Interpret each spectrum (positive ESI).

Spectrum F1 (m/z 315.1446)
mz 169.0859 abund 18 [C9H13O3+] | mz 151.0754 abund 3 | mz 147.0652 abund 3 | mz 133.0648 abund 100 [C9H9O+] | mz 129.0547 abund 6 [C6H9O3+] | mz 123.0806 abund 4 | mz 113.0600 abund 6 [C6H9O2+] | mz 111.0808 abund 3 | mz 111.0443 abund 4 [C6H7O2+] | mz 109.1015 abund 4 | mz 109.0651 abund 10 [C7H9O+] | mz 69.0335 abund 6 [C4H5O+]
-> Tentative composition C15H23O7+. This ion alone may not settle the call. Elutes at 4.1 min.

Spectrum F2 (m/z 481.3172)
mz 464.2898 abund 9 | mz 327.2010 abund 4 | mz 283.1750 abund 4 [C12H27O7+] | mz 239.1486 abund 5 [C10H23O6+] | mz 221.1385 abund 3 | mz 195.1222 abund 5 [C8H19O5+] | mz 187.1329 abund 3 | mz 177.1121 abund 21 | mz 143.1068 abund 5 [C8H15O2+] | mz 133.0859 abund 65 | mz 131.0706 abund 4 [C6H11O3+] | mz 99.0807 abund 10 [C6H11O+] | mz 89.0599 abund 100 | mz 87.0442 abund 15 [C4H7O2+] | mz 81.0700 abund 4 | mz 73.0286 abund 4
-> Formula only (level 4): ion C27H45O7+; adduct uncertain. Elutes at 4.4 min.

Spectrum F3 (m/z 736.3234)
mz 736.3226 abund 30 [C34H50N5O11S+ (precursor)] | mz 672.3218 abund 9 [C33H46N5O10+ loss of CH4OS] | mz 555.2484 abund 8 | mz 510.2621 abund 12 | mz 388.1172 abund 39 | mz 343.1330 abund 18 | mz 324.1193 abund 25 [C14H18N3O6+] | mz 296.0883 abund 26 [C12H14N3O6+] | mz 279.1344 abund 10 [C14H19N2O4+] | mz 251.1029 abund 8 [C12H15N2O4+] | mz 194.0811 abund 7 [C10H12NO3+] | mz 180.0688 abund 36 [C6H14NO3S+] | mz 168.1382 abund 12 [C10H18NO+] | mz 136.0757 abund 9 [C8H10NO+] | mz 128.1434 abund 100 [C8H18N+] | mz 99.0555 abund 19 [C4H7N2O+] | mz 88.0394 abund 8 [C3H6NO2+] | mz 70.0652 abund 92 [C4H8N+]
-> Ion C34H50N5O11S+, likely [M+H]+ of C34H49N5O11S; structure open. Elutes at 4.4 min.
Structure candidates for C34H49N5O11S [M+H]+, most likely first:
- CCCCCCCC(N)C(O)C(=O)NC(Cc1ccc(O)cc1)C(=O)N(C)C(CC[S+](C)[O-])C(=O)NC(Cc1ccc(O)c([N+](=O)[O-])c1)C(=O)O (in silico) (14%)
- not listed (86%)

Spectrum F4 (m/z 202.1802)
mz 202.1802 abund 15 [C11H24NO2+ (precursor)] | mz 184.1694 abund 27 [C11H22NO+ loss of H2O] | mz 167.1430 abund 61 [C11H19O+ loss of H2O + NH3] | mz 149.1325 abund 100 [C11H17+ loss of 2 H2O + NH3] | mz 121.1013 abund 17 [C9H13+ loss of C2H11NO2] | mz 111.0807 abund 18 [C7H11O+ loss of C4H13NO] | mz 109.1015 abund 14 [C8H13+ loss of C3H11NO2] | mz 107.0858 abund 20 [C8H11+ loss of C3H13NO2] | mz 97.1015 abund 13 [C7H13+] | mz 97.0651 abund 21 [C6H9O+] | mz 95.0858 abund 13 [C7H11+] | mz 93.0702 abund 18 [C7H9+] | mz 83.0856 abund 54 [C6H11+] | mz 81.0700 abund 16 [C6H9+] | mz 71.0492 abund 10 [C4H7O+] | mz 69.0699 abund 41 [C5H9+] | mz 57.0701 abund 11 [C4H9+] | mz 55.0545 abund 11 [C4H7+]
-> Ion formula C11H24NO2+; adduct and structure open. Elutes at 4.5 min.

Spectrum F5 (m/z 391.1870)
mz 391.1844 abund 100 [C20H27N2O6+ (precursor)] | mz 373.1748 abund 34 [C20H25N2O5+ loss of H2O] | mz 257.1286 abund 90 [C15H17N2O2+] | mz 242.1051 abund 16 [C14H14N2O2+•] | mz 241.1342 abund 5 [C15H17N2O+] | mz 149.0235 abund 22 [C8H5O3+] | mz 125.0958 abund 4 [C8H13O+] | mz 123.0803 abund 5 [C8H11O+] | mz 121.1014 abund 4 [C9H13+] | mz 113.0599 abund 4 [C6H9O2+] | mz 109.0649 abund 5 [C7H9O+] | mz 107.0857 abund 4 [C8H11+] | mz 99.0444 abund 9 [C5H7O2+] | mz 97.0650 abund 7 [C6H9O+] | mz 95.0855 abund 4 [C7H11+] | mz 81.0336 abund 10 [C5H5O+] | mz 74.0965 abund 14 [C4H12N+] | mz 69.0335 abund 7 [C4H5O+]
-> Ion C20H27N2O6+, likely [M+H]+ of C20H26N2O6; structure open. Elutes at 4.6 min.

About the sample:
Source given for the study: Cyanobacteria
Mass spectrometer: Q Exactive
Study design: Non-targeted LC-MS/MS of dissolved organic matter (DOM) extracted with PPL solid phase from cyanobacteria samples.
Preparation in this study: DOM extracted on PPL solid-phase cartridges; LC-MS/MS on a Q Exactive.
Extract: PPL solid phase extraction
Material: dissolved organic matter PPL extract
Title: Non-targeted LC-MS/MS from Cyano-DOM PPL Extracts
